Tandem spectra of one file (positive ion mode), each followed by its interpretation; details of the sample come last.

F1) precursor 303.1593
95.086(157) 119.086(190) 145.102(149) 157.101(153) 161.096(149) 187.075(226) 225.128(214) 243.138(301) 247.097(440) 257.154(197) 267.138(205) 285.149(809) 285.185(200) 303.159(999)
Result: The ion is C18H23O4+. (p = 1.00). Observed at 7.5 min.
Fragment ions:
95.086 = C7H11+
119.086 = C9H11+
157.101 = C12H13+
161.096 = C11H13O+
187.075 = C12H11O2+
225.128 = C16H17O+
243.138 = C16H19O2+
247.097 = C14H15O4+
257.154 = C17H21O2+
267.138 = C18H19O2+
285.149 = C18H21O3+
303.159 = precursor

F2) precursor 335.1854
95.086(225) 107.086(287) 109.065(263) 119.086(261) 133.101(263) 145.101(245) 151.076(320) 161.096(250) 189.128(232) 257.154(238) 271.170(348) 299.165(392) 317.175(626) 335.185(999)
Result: The ion is C19H27O5+. (p = 1.00). Observed at 7.2 min.
Fragment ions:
95.086 = C7H11+
107.086 = C8H11+
109.065 = C7H9O+
119.086 = C9H11+
151.076 = C9H11O2+
161.096 = C11H13O+
189.128 = C13H17O+
257.154 = C17H21O2+
271.170 = C18H23O2+
299.165 = C19H23O3+
317.175 = C19H25O4+
335.185 = precursor

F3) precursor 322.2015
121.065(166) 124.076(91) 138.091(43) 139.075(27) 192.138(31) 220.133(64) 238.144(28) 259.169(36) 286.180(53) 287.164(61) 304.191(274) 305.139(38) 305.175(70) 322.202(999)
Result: The ion is C18H28NO4+. (p = 1.00). Observed at 6.9 min.
Fragment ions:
121.065 = C8H9O+
124.076 = C7H10NO+
138.091 = C8H12NO+
139.075 = C8H11O2+
192.138 = C12H18NO+
220.133 = C13H18NO2+
238.144 = C13H20NO3+
259.169 = C17H23O2+
286.180 = C18H24NO2+
287.164 = C18H23O3+
304.191 = C18H26NO3+
305.175 = C18H25O4+
322.202 = precursor

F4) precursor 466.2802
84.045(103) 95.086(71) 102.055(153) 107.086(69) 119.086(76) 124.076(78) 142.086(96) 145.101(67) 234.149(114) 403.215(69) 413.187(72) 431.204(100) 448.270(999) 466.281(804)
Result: The ion is C25H40NO7+. (p = 1.00). Observed at 7.3 min.
Fragment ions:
84.045 = C4H6NO+
95.086 = C7H11+
102.055 = C4H8NO2+
107.086 = C8H11+
119.086 = C9H11+
124.076 = C7H10NO+
142.086 = C7H12NO2+
234.149 = C14H20NO2+
448.270 = C25H38NO6+
466.281 = precursor

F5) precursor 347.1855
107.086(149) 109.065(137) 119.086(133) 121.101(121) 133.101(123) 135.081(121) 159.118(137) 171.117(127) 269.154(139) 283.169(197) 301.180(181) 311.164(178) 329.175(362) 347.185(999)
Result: The ion is C20H27O5+. (p = 1.00). Observed at 7.4 min.
Fragment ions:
107.086 = C8H11+
109.065 = C7H9O+
119.086 = C9H11+
159.118 = C12H15+
171.117 = C13H15+
269.154 = C18H21O2+
283.169 = C19H23O2+
301.180 = C19H25O3+
311.164 = C20H23O3+
329.175 = C20H25O4+
347.185 = precursor

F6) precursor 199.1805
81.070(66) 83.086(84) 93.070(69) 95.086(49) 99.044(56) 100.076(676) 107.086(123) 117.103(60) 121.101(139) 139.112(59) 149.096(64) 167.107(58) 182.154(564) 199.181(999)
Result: Likely formula C11H22N2O ([M+H]+, ion C11H23N2O+). (p = 0.91). Observed at 7.5 min.
Fragment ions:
81.070 = C6H9+
83.086 = C6H11+
93.070 = C7H9+
95.086 = C7H11+
100.076 = C5H10NO+
107.086 = C8H11+
117.103 = C5H13N2O+
139.112 = C9H15O+
182.154 = C11H20NO+
199.181 = precursor

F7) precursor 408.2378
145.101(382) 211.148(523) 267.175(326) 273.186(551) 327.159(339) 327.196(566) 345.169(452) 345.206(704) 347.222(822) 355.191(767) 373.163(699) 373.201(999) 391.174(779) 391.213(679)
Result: Likely formula C22H30O6 ([M+NH4]+, ion C22H34NO6+). (p = 0.91). Observed at 7.5 min.
Fragment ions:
211.148 = C16H19+
267.175 = C19H23O+
273.186 = C18H25O2+
327.159 = C20H23O4+
327.196 = C21H27O3+
345.169 = C20H25O5+
345.206 = C21H29O4+
347.222 = C21H31O4+
355.191 = C22H27O4+
373.201 = C22H29O5+

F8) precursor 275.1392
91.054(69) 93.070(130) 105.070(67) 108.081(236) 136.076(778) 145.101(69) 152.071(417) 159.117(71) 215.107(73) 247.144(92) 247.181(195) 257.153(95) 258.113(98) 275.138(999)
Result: Likely formula C15H18N2O3 ([M+H]+, ion C15H19N2O3+). (p = 0.87). Observed at 7.0 min.
Fragment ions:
91.054 = C7H7+
93.070 = C7H9+
105.070 = C8H9+
108.081 = C7H10N+
136.076 = C8H10NO+
152.071 = C8H10NO2+
159.117 = C12H15+
215.107 = C14H15O2+
247.144 = C14H19N2O2+
258.113 = C15H16NO3+
275.138 = precursor

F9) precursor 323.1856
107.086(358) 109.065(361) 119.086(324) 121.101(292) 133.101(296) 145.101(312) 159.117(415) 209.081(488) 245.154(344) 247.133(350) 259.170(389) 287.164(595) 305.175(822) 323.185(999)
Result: The ion is C18H27O5+. (p = 0.99). Observed at 7.0 min.
Ranked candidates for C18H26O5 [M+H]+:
C=CCCC1C(=O)OC2OC3(C)CCC4C(C)CCC1C24OO3 0.15
other 0.85
Fragment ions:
107.086 = C8H11+
109.065 = C7H9O+
119.086 = C9H11+
159.117 = C12H15+
209.081 = C11H13O4+
245.154 = C16H21O2+
247.133 = C15H19O3+
259.170 = C17H23O2+
287.164 = C18H23O3+
305.175 = C18H25O4+
323.185 = precursor

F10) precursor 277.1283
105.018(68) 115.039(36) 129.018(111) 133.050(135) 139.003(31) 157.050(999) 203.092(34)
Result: Level 2: Triethyl citrate | C12H20O7 | [M+H]+ | CCOC(=O)CC(O)(CC(=O)OCC)C(=O)OCC. (Carboxylic acids and derivatives). Observed at 6.8 min.
Fragment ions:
105.018 = C3H5O4+
115.039 = C5H7O3+
129.018 = C5H5O4+
133.050 = C5H9O4+
157.050 = C7H9O4+
203.092 = C9H15O5+

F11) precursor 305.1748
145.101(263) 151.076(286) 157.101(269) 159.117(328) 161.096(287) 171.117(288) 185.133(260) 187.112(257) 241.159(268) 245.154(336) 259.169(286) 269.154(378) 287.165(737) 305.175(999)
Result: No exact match. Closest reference: parthenolide, C=C1C(=O)OC2C1CCC(C)=CCCC1(C)OC21 ([M+H]+ 249.1485), shifted by +56.0262 (+C3H4O). Ion C18H25O4+, neutral C18H24O4. The link is tentative. Observed at 6.9 min.
Fragment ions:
151.076 = C9H11O2+
157.101 = C12H13+
159.117 = C12H15+
161.096 = C11H13O+
171.117 = C13H15+
185.133 = C14H17+
187.112 = C13H15O+
241.159 = C17H21O+
245.154 = C16H21O2+
259.169 = C17H23O2+
269.154 = C18H21O2+
287.165 = C18H23O3+
305.175 = precursor

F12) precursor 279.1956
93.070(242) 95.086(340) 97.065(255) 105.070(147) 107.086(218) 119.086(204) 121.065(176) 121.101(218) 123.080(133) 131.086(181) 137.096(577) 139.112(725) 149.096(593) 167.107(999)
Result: The ion is C17H27O3+. (p = 0.99). Observed at 6.8 min.
Ranked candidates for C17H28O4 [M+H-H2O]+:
10-Deoxymethynolide, CCC1OC(=O)C(C)C(O)C(C)CC(C)C(=O)C=CC1C 0.10
other 0.90
Fragment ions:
93.070 = C7H9+
95.086 = C7H11+
97.065 = C6H9O+
105.070 = C8H9+
107.086 = C8H11+
119.086 = C9H11+
121.065 = C8H9O+
123.080 = C8H11O+
131.086 = C10H11+
137.096 = C9H13O+
139.112 = C9H15O+
149.096 = C10H13O+
167.107 = C10H15O2+

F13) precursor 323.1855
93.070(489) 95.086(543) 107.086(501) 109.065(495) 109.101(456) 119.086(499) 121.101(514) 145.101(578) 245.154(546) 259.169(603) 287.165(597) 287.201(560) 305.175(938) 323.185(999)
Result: Likely formula C18H26O5 ([M+H]+, ion C18H27O5+). (p = 0.88). Observed at 7.4 min.
Fragment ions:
93.070 = C7H9+
95.086 = C7H11+
107.086 = C8H11+
109.065 = C7H9O+
109.101 = C8H13+
119.086 = C9H11+
245.154 = C16H21O2+
259.169 = C17H23O2+
287.165 = C18H23O3+
305.175 = C18H25O4+
323.185 = precursor

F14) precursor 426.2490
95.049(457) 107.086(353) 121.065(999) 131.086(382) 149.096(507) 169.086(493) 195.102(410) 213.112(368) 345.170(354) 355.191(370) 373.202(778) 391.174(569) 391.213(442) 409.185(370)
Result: Likely formula C22H32O7 ([M+NH4]+, ion C22H36NO7+). (p = 0.97). Observed at 6.8 min.
Fragment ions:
95.049 = C6H7O+
107.086 = C8H11+
121.065 = C8H9O+
131.086 = C10H11+
149.096 = C10H13O+
169.086 = C9H13O3+
195.102 = C11H15O3+
213.112 = C11H17O4+
345.170 = C20H25O5+
355.191 = C22H27O4+
373.202 = C22H29O5+

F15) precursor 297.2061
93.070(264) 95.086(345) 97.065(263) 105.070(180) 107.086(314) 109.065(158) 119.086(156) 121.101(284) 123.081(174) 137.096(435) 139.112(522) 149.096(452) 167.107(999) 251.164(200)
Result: Likely formula C17H28O4 ([M+H]+, ion C17H29O4+). (p = 0.71). Observed at 6.9 min.
Fragment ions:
93.070 = C7H9+
95.086 = C7H11+
97.065 = C6H9O+
105.070 = C8H9+
107.086 = C8H11+
109.065 = C7H9O+
119.086 = C9H11+
123.081 = C8H11O+
137.096 = C9H13O+
139.112 = C9H15O+
149.096 = C10H13O+
167.107 = C10H15O2+
251.164 = C15H23O3+

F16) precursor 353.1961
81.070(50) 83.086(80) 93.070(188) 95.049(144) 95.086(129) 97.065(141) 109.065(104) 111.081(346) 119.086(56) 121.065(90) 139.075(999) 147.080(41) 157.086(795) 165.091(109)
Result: The ion is C19H29O6+. (p = 1.00). Observed at 6.8 min.
Fragment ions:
81.070 = C6H9+
83.086 = C6H11+
93.070 = C7H9+
95.049 = C6H7O+
95.086 = C7H11+
97.065 = C6H9O+
109.065 = C7H9O+
111.081 = C7H11O+
119.086 = C9H11+
121.065 = C8H9O+
139.075 = C8H11O2+
147.080 = C10H11O+
157.086 = C8H13O3+
165.091 = C10H13O2+

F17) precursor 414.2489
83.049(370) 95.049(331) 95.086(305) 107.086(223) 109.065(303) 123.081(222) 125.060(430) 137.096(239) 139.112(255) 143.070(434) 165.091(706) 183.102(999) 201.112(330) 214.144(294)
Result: The ion is C21H36NO7+. (p = 1.00). Observed at 6.8 min.
Fragment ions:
83.049 = C5H7O+
95.049 = C6H7O+
95.086 = C7H11+
107.086 = C8H11+
109.065 = C7H9O+
123.081 = C8H11O+
125.060 = C7H9O2+
137.096 = C9H13O+
139.112 = C9H15O+
143.070 = C7H11O3+
165.091 = C10H13O2+
183.102 = C10H15O3+
201.112 = C10H17O4+
214.144 = C11H20NO3+

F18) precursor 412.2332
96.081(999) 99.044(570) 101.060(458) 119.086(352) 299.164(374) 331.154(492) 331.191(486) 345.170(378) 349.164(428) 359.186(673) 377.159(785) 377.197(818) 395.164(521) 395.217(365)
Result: The ion is C21H34NO7+. (p = 0.97). Observed at 7.1 min.
Fragment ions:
99.044 = C5H7O2+
101.060 = C5H9O2+
119.086 = C9H11+
299.164 = C19H23O3+
331.154 = C19H23O5+
331.191 = C20H27O4+
345.170 = C20H25O5+
349.164 = C19H25O6+
359.186 = C21H27O5+
377.197 = C21H29O6+

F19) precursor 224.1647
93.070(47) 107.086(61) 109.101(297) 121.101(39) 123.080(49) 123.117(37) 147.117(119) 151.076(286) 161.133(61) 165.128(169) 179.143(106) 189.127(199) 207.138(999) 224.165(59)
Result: The ion is C13H22NO2+. (p = 0.99). Observed at 7.1 min.
Fragment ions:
93.070 = C7H9+
107.086 = C8H11+
109.101 = C8H13+
123.080 = C8H11O+
147.117 = C11H15+
151.076 = C9H11O2+
161.133 = C12H17+
165.128 = C11H17O+
179.143 = C12H19O+
189.127 = C13H17O+
207.138 = C13H19O2+
224.165 = precursor

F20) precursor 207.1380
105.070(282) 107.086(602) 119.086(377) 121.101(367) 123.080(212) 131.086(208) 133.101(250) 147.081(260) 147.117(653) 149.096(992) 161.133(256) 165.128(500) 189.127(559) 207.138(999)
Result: The ion is C13H19O2+. (p = 1.00). Observed at 7.4 min.
Fragment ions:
105.070 = C8H9+
107.086 = C8H11+
119.086 = C9H11+
123.080 = C8H11O+
131.086 = C10H11+
147.081 = C10H11O+
147.117 = C11H15+
149.096 = C10H13O+
161.133 = C12H17+
165.128 = C11H17O+
189.127 = C13H17O+
207.138 = precursor

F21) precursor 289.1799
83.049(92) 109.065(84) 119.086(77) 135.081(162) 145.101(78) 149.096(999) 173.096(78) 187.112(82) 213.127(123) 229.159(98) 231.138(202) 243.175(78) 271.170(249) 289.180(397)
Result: The ion is C18H25O3+. (p = 1.00). Observed at 7.4 min.
Fragment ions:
83.049 = C5H7O+
109.065 = C7H9O+
119.086 = C9H11+
149.096 = C10H13O+
173.096 = C12H13O+
187.112 = C13H15O+
213.127 = C15H17O+
229.159 = C16H21O+
231.138 = C15H19O2+
243.175 = C17H23O+
271.170 = C18H23O2+
289.180 = precursor

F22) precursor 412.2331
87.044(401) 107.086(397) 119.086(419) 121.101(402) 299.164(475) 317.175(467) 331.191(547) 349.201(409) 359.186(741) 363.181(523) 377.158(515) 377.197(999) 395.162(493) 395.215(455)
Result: Likely formula C21H30O7 ([M+NH4]+, ion C21H34NO7+). (p = 0.96). Observed at 7.5 min.
Fragment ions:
87.044 = C4H7O2+
107.086 = C8H11+
119.086 = C9H11+
299.164 = C19H23O3+
317.175 = C19H25O4+
331.191 = C20H27O4+
349.201 = C20H29O5+
359.186 = C21H27O5+
363.181 = C20H27O6+
377.197 = C21H29O6+

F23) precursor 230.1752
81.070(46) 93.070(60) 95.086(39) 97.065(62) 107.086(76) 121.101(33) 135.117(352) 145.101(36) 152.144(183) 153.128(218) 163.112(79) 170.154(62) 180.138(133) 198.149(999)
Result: Likely formula C12H23NO3 ([M+H]+, ion C12H24NO3+). Likely class: Fatty Acyls. (p = 1.00). Observed at 7.3 min.
Fragment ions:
81.070 = C6H9+
93.070 = C7H9+
97.065 = C6H9O+
107.086 = C8H11+
135.117 = C10H15+
152.144 = C10H18N+
153.128 = C10H17O+
163.112 = C11H15O+
170.154 = C10H20NO+
180.138 = C11H18NO+
198.149 = C11H20NO2+

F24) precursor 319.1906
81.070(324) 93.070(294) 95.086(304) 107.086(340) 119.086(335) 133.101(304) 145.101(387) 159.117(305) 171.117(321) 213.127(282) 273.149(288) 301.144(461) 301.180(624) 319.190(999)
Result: The ion is C19H27O4+. (p = 1.00). Observed at 7.5 min.
Fragment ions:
81.070 = C6H9+
93.070 = C7H9+
95.086 = C7H11+
107.086 = C8H11+
119.086 = C9H11+
159.117 = C12H15+
171.117 = C13H15+
213.127 = C15H17O+
273.149 = C17H21O3+
301.180 = C19H25O3+
319.190 = precursor

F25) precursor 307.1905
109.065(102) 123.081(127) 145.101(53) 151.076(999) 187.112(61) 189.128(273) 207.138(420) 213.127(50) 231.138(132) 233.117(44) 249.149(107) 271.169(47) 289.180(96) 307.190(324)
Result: The ion is C18H27O4+. (p = 1.00). Observed at 7.0 min.
Fragment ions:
109.065 = C7H9O+
123.081 = C8H11O+
151.076 = C9H11O2+
187.112 = C13H15O+
189.128 = C13H17O+
207.138 = C13H19O2+
213.127 = C15H17O+
231.138 = C15H19O2+
233.117 = C14H17O3+
249.149 = C15H21O3+
271.169 = C18H23O2+
289.180 = C18H25O3+
307.190 = precursor

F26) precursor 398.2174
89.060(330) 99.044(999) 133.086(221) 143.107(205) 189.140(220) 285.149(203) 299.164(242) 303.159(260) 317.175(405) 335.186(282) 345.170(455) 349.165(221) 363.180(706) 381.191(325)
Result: Likely formula C20H28O7 ([M+NH4]+, ion C20H32NO7+). (p = 0.95). Observed at 7.0 min.
Fragment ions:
89.060 = C4H9O2+
99.044 = C5H7O2+
143.107 = C8H15O2+
285.149 = C18H21O3+
299.164 = C19H23O3+
303.159 = C18H23O4+
317.175 = C19H25O4+
335.186 = C19H27O5+
345.170 = C20H25O5+
349.165 = C19H25O6+
363.180 = C20H27O6+
381.191 = C20H29O7+

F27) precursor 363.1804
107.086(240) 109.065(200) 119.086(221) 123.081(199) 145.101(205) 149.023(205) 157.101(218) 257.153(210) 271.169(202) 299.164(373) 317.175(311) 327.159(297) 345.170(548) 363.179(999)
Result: The ion is C20H27O6+. (p = 1.00). Observed at 6.9 min.
Fragment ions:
107.086 = C8H11+
109.065 = C7H9O+
119.086 = C9H11+
123.081 = C8H11O+
149.023 = C8H5O3+
157.101 = C12H13+
257.153 = C17H21O2+
271.169 = C18H23O2+
299.164 = C19H23O3+
317.175 = C19H25O4+
327.159 = C20H23O4+
345.170 = C20H25O5+
363.179 = precursor

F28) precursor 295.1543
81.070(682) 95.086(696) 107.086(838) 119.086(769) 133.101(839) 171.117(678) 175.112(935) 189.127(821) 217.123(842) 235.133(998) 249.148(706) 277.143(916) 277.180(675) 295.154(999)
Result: Likely formula C16H22O5 ([M+H]+, ion C16H23O5+). (p = 0.86). Observed at 7.4 min.
Fragment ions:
81.070 = C6H9+
95.086 = C7H11+
107.086 = C8H11+
119.086 = C9H11+
171.117 = C13H15+
175.112 = C12H15O+
189.127 = C13H17O+
217.123 = C14H17O2+
235.133 = C14H19O3+
249.148 = C15H21O3+
277.143 = C16H21O4+
295.154 = precursor

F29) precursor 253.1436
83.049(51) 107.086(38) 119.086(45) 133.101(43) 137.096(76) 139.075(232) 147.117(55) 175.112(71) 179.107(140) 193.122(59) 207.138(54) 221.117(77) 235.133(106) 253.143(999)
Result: Likely formula C14H20O4 ([M+H]+, ion C14H21O4+). (p = 0.86). Observed at 7.1 min.
Fragment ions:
83.049 = C5H7O+
107.086 = C8H11+
119.086 = C9H11+
137.096 = C9H13O+
139.075 = C8H11O2+
147.117 = C11H15+
175.112 = C12H15O+
179.107 = C11H15O2+
193.122 = C12H17O2+
207.138 = C13H19O2+
221.117 = C13H17O3+
235.133 = C14H19O3+
253.143 = precursor

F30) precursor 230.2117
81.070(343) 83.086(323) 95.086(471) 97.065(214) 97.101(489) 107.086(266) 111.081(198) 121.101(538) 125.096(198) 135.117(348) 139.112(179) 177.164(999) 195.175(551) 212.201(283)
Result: The ion is C13H28NO2+. Likely class: Fatty Acyls. (p = 0.99). Observed at 7.4 min.
Fragment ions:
81.070 = C6H9+
83.086 = C6H11+
95.086 = C7H11+
97.065 = C6H9O+
97.101 = C7H13+
107.086 = C8H11+
111.081 = C7H11O+
125.096 = C8H13O+
135.117 = C10H15+
177.164 = C13H21+
195.175 = C13H23O+
212.201 = C13H26NO+

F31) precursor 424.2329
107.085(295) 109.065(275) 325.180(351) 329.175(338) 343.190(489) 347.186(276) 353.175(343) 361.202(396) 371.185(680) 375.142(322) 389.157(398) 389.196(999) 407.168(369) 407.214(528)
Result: Likely formula C22H30O7 ([M+NH4]+, ion C22H34NO7+). (p = 0.98). Observed at 7.3 min.
Fragment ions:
107.085 = C8H11+
109.065 = C7H9O+
325.180 = C21H25O3+
329.175 = C20H25O4+
343.190 = C21H27O4+
347.186 = C20H27O5+
353.175 = C22H25O4+
361.202 = C21H29O5+
371.185 = C22H27O5+
389.196 = C22H29O6+

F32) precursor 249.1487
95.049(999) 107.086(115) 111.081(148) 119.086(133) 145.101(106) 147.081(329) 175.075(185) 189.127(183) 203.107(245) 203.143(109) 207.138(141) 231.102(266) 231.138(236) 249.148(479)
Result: The ion is C15H21O3+. (p = 1.00). Observed at 7.5 min.
Fragment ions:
95.049 = C6H7O+
107.086 = C8H11+
111.081 = C7H11O+
119.086 = C9H11+
147.081 = C10H11O+
175.075 = C11H11O2+
189.127 = C13H17O+
203.107 = C13H15O2+
203.143 = C14H19O+
207.138 = C13H19O2+
231.138 = C15H19O2+
249.148 = precursor

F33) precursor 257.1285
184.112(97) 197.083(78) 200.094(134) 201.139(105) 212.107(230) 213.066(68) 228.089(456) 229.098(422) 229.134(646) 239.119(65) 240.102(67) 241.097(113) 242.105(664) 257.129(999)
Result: The ion is C15H17N2O2+. (p = 1.00). Observed at 7.2 min.
Fragment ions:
184.112 = C13H14N+
197.083 = C13H11NO+•
200.094 = C12H12N2O+•
201.139 = C13H17N2+
212.107 = C14H14NO+
213.066 = C12H9N2O2+
228.089 = C13H12N2O2+•
229.098 = C13H13N2O2+
229.134 = C14H17N2O+
240.102 = C15H14NO2+
241.097 = C14H13N2O2+
242.105 = C14H14N2O2+•
257.129 = precursor

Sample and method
Source given for the study: Ocean Environmental Samples
Mass spectrometer: Q Exactive
Method: Q Exactive
Dataset: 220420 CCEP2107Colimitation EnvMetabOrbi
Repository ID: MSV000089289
